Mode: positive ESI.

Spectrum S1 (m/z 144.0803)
- [91.0540:11] "C7H7+ (loss of C3H3N)"
- [103.0542:4] "C8H7+ (loss of C2H3N)"
- [115.0539:22] "C9H7+ (loss of CH3N)"
- [116.0591:3]
- [117.0576:14]
- [117.0686:12] "C9H9+ (loss of HCN)"
- [127.0544:4] "C10H7+ (loss of NH3)"
- [142.0647:3]
- [144.0802:100] "C10H10N+ precursor"
Composition C10H10N+; not identified further. Likely class: Indoles and derivatives. It comes off at 2.0 min.

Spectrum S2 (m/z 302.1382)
- [84.0805:6] "C5H10N+"
- [91.0536:11] "C7H7+"
- [103.0540:4]
- [104.0494:4]
- [107.0488:33] "C7H7O+"
- [119.0486:9] "C8H7O+"
- [121.0644:15] "C8H9O+"
- [122.0597:5] "C7H8NO+"
- [129.1015:6]
- [130.0648:28] "C9H8N+"
- [132.0437:8] "C8H6NO+"
- [134.0596:5] "C8H8NO+"
- [135.0436:5] "C8H7O2+"
- [136.0757:4] "C8H10NO+"
- [137.0592:34] "C8H9O2+"
- [146.0597:63] "C9H8NO+"
- [147.0636:8]
- [150.0677:13]
- [151.0750:12] "C9H11O2+"
- [158.0597:5] "C10H8NO+"
- [160.0752:6] "C10H10NO+"
- [161.0469:5]
- [162.0545:12] "C9H8NO2+"
- [176.0703:72] "C10H10NO2+"
- [177.0774:21]
- [178.0850:11] "C10H12NO2+"
- [223.0750:3]
- [235.0746:4]
- [243.1008:4] "C15H15O3+ (loss of C2H5NO)"
- [267.1009:5] "C17H15O3+ (loss of H2O + NH3)"
- [284.1279:100] "C17H18NO3+ (loss of H2O)"
- [285.1311:15]
- [302.1381:9] "C17H20NO4+ precursor"
Ion C17H20NO4+, likely [M+H]+ of C17H19NO4; structure open. It comes off at 2.5 min.

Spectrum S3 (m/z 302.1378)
- [91.0536:12] "C7H7+"
- [103.0542:5] "C8H7+"
- [107.0489:31] "C7H7O+"
- [119.0485:9] "C8H7O+"
- [121.0643:14] "C8H9O+"
- [122.0601:6] "C7H8NO+"
- [132.0443:6] "C8H6NO+"
- [134.0597:8] "C8H8NO+"
- [135.0430:4] "C8H7O2+"
- [136.0754:4] "C8H10NO+"
- [137.0592:34] "C8H9O2+"
- [146.0596:60] "C9H8NO+"
- [147.0645:7]
- [150.0669:14]
- [151.0743:11] "C9H11O2+"
- [158.0601:3]
- [160.0755:8] "C10H10NO+"
- [161.0472:4]
- [162.0539:11] "C9H8NO2+"
- [176.0702:64] "C10H10NO2+"
- [177.0769:22]
- [178.0852:9] "C10H12NO2+"
- [243.1012:4]
- [267.1014:7] "C17H15O3+ (loss of H2O + NH3)"
- [284.1278:100] "C17H18NO3+ (loss of H2O)"
- [285.1312:17]
- [302.1383:10] "C17H20NO4+ precursor"
Ion C17H20NO4+, likely [M+H]+ of C17H19NO4; structure open. It comes off at 3.1 min.

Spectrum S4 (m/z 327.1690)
- [121.0280:3]
- [121.0642:30] "C8H9O+"
- [132.0800:6] "C9H10N+"
- [139.0383:5] "C7H7O3+"
- [160.0749:100] "C10H10NO+"
- [161.0783:11]
- [162.0906:5] "C10H12NO+"
- [179.0692:5] "C10H11O3+"
- [266.1165:3]
- [280.1309:4] "C18H18NO2+ (loss of CH5NO)"
- [309.1589:22] "C19H21N2O2+ (loss of H2O)"
- [310.1627:5]
- [327.1709:6] "C19H23N2O3+ precursor"
Ion formula probably C19H23N2O3+. It comes off at 5.2 min.

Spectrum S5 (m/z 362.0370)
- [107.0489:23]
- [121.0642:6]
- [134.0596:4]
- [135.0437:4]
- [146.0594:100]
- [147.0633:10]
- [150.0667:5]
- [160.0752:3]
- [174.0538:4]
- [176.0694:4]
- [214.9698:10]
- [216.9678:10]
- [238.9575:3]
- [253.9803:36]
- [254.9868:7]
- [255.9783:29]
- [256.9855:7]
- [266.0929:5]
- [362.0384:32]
Unknown. It comes off at 5.2 min.

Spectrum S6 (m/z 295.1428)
- [107.0486:18] "C7H7O+"
- [121.0646:4] "C8H9O+"
- [130.0645:11] "C9H8N+"
- [132.0804:3]
- [143.0720:9]
- [144.0800:100] "C10H10N+"
- [145.0832:3]
- [146.0592:13] "C9H8NO+"
- [148.0745:6] "C9H10NO+"
- [156.0799:3]
- [160.0749:5] "C10H10NO+"
- [169.0753:9] "C11H9N2+"
- [170.0819:6]
- [171.0907:10] "C11H11N2+"
- [173.1064:15] "C11H13N2+"
- [236.1055:4]
- [250.1219:5] "C17H16NO+ (loss of CH3NO)"
- [260.1062:11] "C18H14NO+ (loss of H2O + NH3)"
- [277.1329:24] "C18H17N2O+ (loss of H2O)"
- [278.1363:4]
- [279.1482:13]
- [295.1433:4] "C18H19N2O2+ precursor"
Ion C18H19N2O2+, likely [M+H]+ of C18H18N2O2; structure open. It comes off at 5.2 min.

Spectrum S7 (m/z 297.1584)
- [107.0486:10] "C7H7O+"
- [130.0645:5] "C9H8N+"
- [143.0723:4]
- [144.0800:100] "C10H10N+"
- [145.0834:10]
- [146.0594:6] "C9H8NO+"
- [148.0751:7] "C9H10NO+"
- [169.0753:4]
- [171.0912:4]
- [173.1068:15] "C11H13N2+"
- [236.1064:3]
- [250.1217:6] "C17H16NO+ (loss of CH5NO)"
- [260.1068:4]
- [277.1335:9]
- [279.1486:14] "C18H19N2O+ (loss of H2O)"
- [297.1599:9] "C18H21N2O2+ precursor"
Ion C18H21N2O2+, likely [M+H]+ of C18H20N2O2; structure open. Likely class: Indoles and derivatives. It comes off at 5.2 min.
Structure candidates for C18H20N2O2 [M+H]+, most likely first: Oc1ccc(C(O)CNCCc2c[nH]c3ccccc23)cc1 (in silico) (16%); not listed (84%)

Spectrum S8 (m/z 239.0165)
- [115.0536:3]
- [117.0569:4]
- [142.0643:4]
- [143.0722:100]
- [144.0756:8]
- [221.9905:71] "C10H9BrN+ (loss of NH3)"
- [222.9935:7]
- [223.9884:57]
- [224.9917:3]
Ion C10H12BrN2+, likely [M+H]+ of C10H11BrN2; structure open. Likely class: Indoles and derivatives. It comes off at 5.3 min.

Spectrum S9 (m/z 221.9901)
- [115.0539:7] "C9H7+"
- [116.0611:5]
- [117.0569:9]
- [121.1004:3]
- [142.0645:11] "C10H8N+ (loss of HBr)"
- [143.0722:100]
- [144.0756:8]
- [221.9906:47] "C10H9BrN+ precursor"
Ion C10H9BrN+, likely [M+H]+ of C10H8BrN; structure open. It comes off at 5.3 min.

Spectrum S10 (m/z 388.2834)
- [79.0539:1] "C6H7+"
- [95.0851:2] "C7H11+"
- [105.0697:2] "C8H9+"
- [107.0846:1] "C8H11+"
- [110.0956:2] "C7H12N+"
- [112.1113:13] "C7H14N+"
- [113.1149:1]
- [119.0856:2] "C9H11+"
- [124.1116:2] "C8H14N+"
- [125.1190:2]
- [133.0997:1] "C10H13+"
- [136.1116:1] "C9H14N+"
- [138.1274:4] "C9H16N+"
- [145.1007:1] "C11H13+"
- [150.1268:2] "C10H16N+"
- [152.1432:2] "C10H18N+"
- [164.1422:2] "C11H18N+"
- [166.1585:1] "C11H20N+"
- [178.1588:3] "C12H20N+"
- [192.1739:2] "C13H22N+"
- [326.2833:4] "C23H36N+ (loss of CH2O3)"
- [370.2734:3] "C24H36NO2+ (loss of H2O)"
- [388.2838:100] "C24H38NO3+ precursor"
Composition C24H38NO3+; not identified further. It comes off at 5.6 min.

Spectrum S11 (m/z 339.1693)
- [107.0479:4]
- [130.0647:20] "C9H8N+"
- [143.0720:8]
- [144.0800:28] "C10H10N+"
- [145.0832:4]
- [146.0591:7] "C9H8NO+"
- [151.0748:86] "C9H11O2+"
- [152.0785:7]
- [156.0803:12] "C11H10N+"
- [165.0907:7] "C10H13O2+"
- [169.0755:66] "C11H9N2+"
- [170.0813:15]
- [174.0543:7] "C10H8NO2+"
- [175.0628:10]
- [180.1017:7] "C10H14NO2+"
- [183.0913:4]
- [190.0856:100] "C11H12NO2+"
- [191.0886:11]
- [204.1006:8] "C12H14NO2+"
- [222.1120:12] "C12H16NO3+"
- [268.1328:4] "C17H18NO2+ (loss of C3H5NO)"
- [273.1132:6]
- [280.1331:8] "C18H18NO2+ (loss of C2H5NO)"
- [289.1094:4]
- [292.1331:8] "C19H18NO2+ (loss of CH5NO)"
- [304.1327:21] "C20H18NO2+ (loss of H2O + NH3)"
- [305.1350:5]
- [321.1592:37] "C20H21N2O2+ (loss of H2O)"
- [322.1614:10]
- [339.1708:9] "C20H23N2O3+ precursor"
Ion C20H23N2O3+, likely [M+H]+ of C20H22N2O3; structure open. It comes off at 6.0 min.

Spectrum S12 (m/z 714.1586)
- [91.0537:2]
- [119.0489:2]
- [137.0592:11] "C8H9O2+"
- [454.0924:4] "C26H16NO7+"
- [455.0949:1]
- [467.0989:2]
- [468.0711:2] "C26H14NO8+"
- [470.0869:2] "C26H16NO8+"
- [482.0870:16] "C27H16NO8+"
- [483.0911:5]
- [484.1011:4] "C27H18NO8+"
- [546.1189:2] "C32H20NO8+"
- [564.1286:3] "C32H22NO9+"
- [574.1130:9] "C33H20NO9+"
- [575.1204:18]
- [576.1242:5]
- [577.1049:2]
- [578.1081:43] "C32H20NO10+"
- [579.1117:14]
- [580.1150:3]
- [590.1086:5] "C33H20NO10+"
- [591.1133:3]
- [592.1235:36] "C33H22NO10+"
- [593.1275:12]
- [594.1303:3]
- [712.1443:2]
- [714.1606:100] "C40H28NO12+ precursor"
Ion C40H28NO12+, likely [M+H]+ of C40H27NO12; structure open. Likely class: Naphthalenes. It comes off at 6.0 min.
Structure candidates for C40H27NO12 [M+H]+, most likely first: O=C1C(c2ccc(O)c(O)c2)=c2c(c3c(n2CCc2ccc(O)c(O)c2)=C(c2ccc(O)c(O)c2)C(=O)c2cc(O)c(O)cc2-3)-c2cc(O)c(O)cc21 (29%); O=C1C(c2ccc(O)c(O)c2)=c2c(c3c(n2CCc2ccc(O)c(O)c2)=C(c2ccc(O)c(O)c2)C(=O)c2c-3ccc(O)c2O)-c2cc(O)c(O)cc21 (8%); not listed (63%)

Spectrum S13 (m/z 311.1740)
- [117.0695:4]
- [121.0642:36] "C8H9O+"
- [122.0676:3]
- [143.0724:3]
- [144.0801:100] "C10H10N+"
- [145.0835:13]
- [162.0908:6] "C10H12NO+"
- [250.1218:3]
- [264.1376:4] "C18H18NO+ (loss of CH5NO)"
- [293.1642:24] "C19H21N2O+ (loss of H2O)"
- [294.1674:5]
- [311.1748:7] "C19H23N2O2+ precursor"
Ion C19H23N2O2+, likely [M+H]+ of C19H22N2O2; structure open. Likely class: Indoles and derivatives. It comes off at 6.1 min.
Structure candidates for C19H22N2O2 [M+H]+, most likely first: COc1ccc(C(O)CNCCc2c[nH]c3ccccc23)cc1 (in silico) (15%); COc1ccc(CC2NCCC3(O)c4ccccc4NC23)cc1 (in silico) (3%); not listed (82%)

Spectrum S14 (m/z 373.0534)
- [107.0485:88] "C7H7O+"
- [121.0640:18] "C8H9O+"
- [134.0595:7] "C8H8NO+"
- [136.0747:9] "C8H10NO+"
- [143.0721:66]
- [146.0592:90] "C9H8NO+"
- [147.0631:8]
- [148.0747:11] "C9H10NO+"
- [156.0680:6]
- [160.0749:21] "C10H10NO+"
- [169.0752:15] "C11H9N2+"
- [170.0825:9]
- [178.0855:16] "C10H12NO2+"
- [207.9747:17] "C9H7BrN+"
- [209.9730:14]
- [220.9828:6]
- [221.9904:100] "C10H9BrN+"
- [222.9905:7]
- [223.9883:31]
- [233.9903:6] "C11H9BrN+"
- [246.9857:21] "C11H8BrN2+"
- [247.0984:7]
- [247.9925:10]
- [248.9998:27] "C11H10BrN2+"
- [249.9924:8]
- [251.0011:26]
- [259.0981:45]
- [260.1025:8]
- [314.0166:7] "C16H13BrNO+ (loss of C2H5NO)"
- [338.0172:6] "C18H13BrNO+ (loss of H2O + NH3)"
- [340.0152:6]
- [355.0431:59] "C18H16BrN2O+ (loss of H2O)"
- [356.0466:12]
- [357.0431:58]
- [358.0469:8]
- [373.0540:7] "C18H18BrN2O2+ precursor"
Ion C18H18BrN2O2+, likely [M+H]+ of C18H17BrN2O2; structure open. It comes off at 6.1 min.

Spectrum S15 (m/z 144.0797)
- [91.0534:5] "C7H7+ (loss of C3H3N)"
- [115.0538:17] "C9H7+ (loss of CH3N)"
- [117.0574:9]
- [144.0798:100] "C10H10N+ precursor"
Composition C10H10N+; not identified further. It comes off at 6.1 min.

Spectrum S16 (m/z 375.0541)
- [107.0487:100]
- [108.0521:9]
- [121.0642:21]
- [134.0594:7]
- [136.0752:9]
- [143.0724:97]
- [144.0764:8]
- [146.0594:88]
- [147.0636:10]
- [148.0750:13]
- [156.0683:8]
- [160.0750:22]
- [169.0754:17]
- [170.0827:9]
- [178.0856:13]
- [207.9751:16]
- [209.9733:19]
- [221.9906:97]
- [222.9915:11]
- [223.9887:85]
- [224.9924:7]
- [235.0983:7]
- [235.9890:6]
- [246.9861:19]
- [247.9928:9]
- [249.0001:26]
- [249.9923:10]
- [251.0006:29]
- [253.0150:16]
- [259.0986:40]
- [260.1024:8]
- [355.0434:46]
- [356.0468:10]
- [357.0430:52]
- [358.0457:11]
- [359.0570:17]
Not annotated. It comes off at 6.1 min.

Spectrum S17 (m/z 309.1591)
- [121.0643:100] "C8H9O+"
- [122.0671:7]
- [130.0641:18] "C9H8N+"
- [131.0726:5]
- [135.0805:17] "C9H11O+"
- [143.0721:10]
- [144.0802:57] "C10H10N+"
- [145.0643:5] "C10H9O+"
- [145.0832:4]
- [149.0823:4]
- [150.0911:6] "C9H12NO+"
- [156.0802:7] "C11H10N+"
- [160.0754:26] "C10H10NO+"
- [169.0757:22] "C11H9N2+"
- [170.0832:11]
- [174.0913:9] "C11H12NO+"
- [192.1016:27] "C11H14NO2+"
- [250.1233:10] "C17H16NO+ (loss of C2H5NO)"
- [262.1214:7] "C18H16NO+ (loss of CH5NO)"
- [274.1220:21] "C19H16NO+ (loss of H2O + NH3)"
- [291.1490:43] "C19H19N2O+ (loss of H2O)"
- [292.1525:12]
- [293.1641:7]
- [309.1595:7] "C19H21N2O2+ precursor"
Ion C19H21N2O2+, likely [M+H]+ of C19H20N2O2; structure open. It comes off at 6.5 min.

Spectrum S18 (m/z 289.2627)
- [67.0540:2] "C5H7+"
- [79.0536:5] "C6H7+"
- [81.0690:4] "C6H9+"
- [91.0538:5] "C7H7+"
- [93.0699:7] "C7H9+"
- [95.0850:12] "C7H11+"
- [105.0697:5] "C8H9+"
- [107.0851:2] "C8H11+"
- [119.0851:6] "C9H11+"
- [121.1008:5] "C9H13+"
- [131.0851:3] "C10H11+"
- [133.1002:5] "C10H13+"
- [135.1161:3] "C10H15+"
- [145.1011:2] "C11H13+"
- [159.1161:2] "C12H15+"
- [244.2059:3] "C17H26N+ (loss of C2H7N)"
- [246.2212:6] "C17H28N+ (loss of C2H5N)"
- [260.2375:6] "C18H30N+ (loss of CH3N)"
- [272.2374:4] "C19H30N+ (loss of NH3)"
- [282.1729:2]
- [287.2480:3]
- [289.2634:100] "C19H33N2+ precursor"
Ion C19H33N2+, likely [M+H]+ of C19H32N2; structure open. It comes off at 6.5 min.

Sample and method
Sample origin: Dendrilla (sponge)
Extract: dichloromethane-methanol (1:1)
Material: frozen sponge tissue
Setting: Solomon Islands
Method: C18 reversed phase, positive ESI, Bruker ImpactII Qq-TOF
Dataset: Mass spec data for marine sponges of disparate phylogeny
Tags: Marine sponge, Natural products
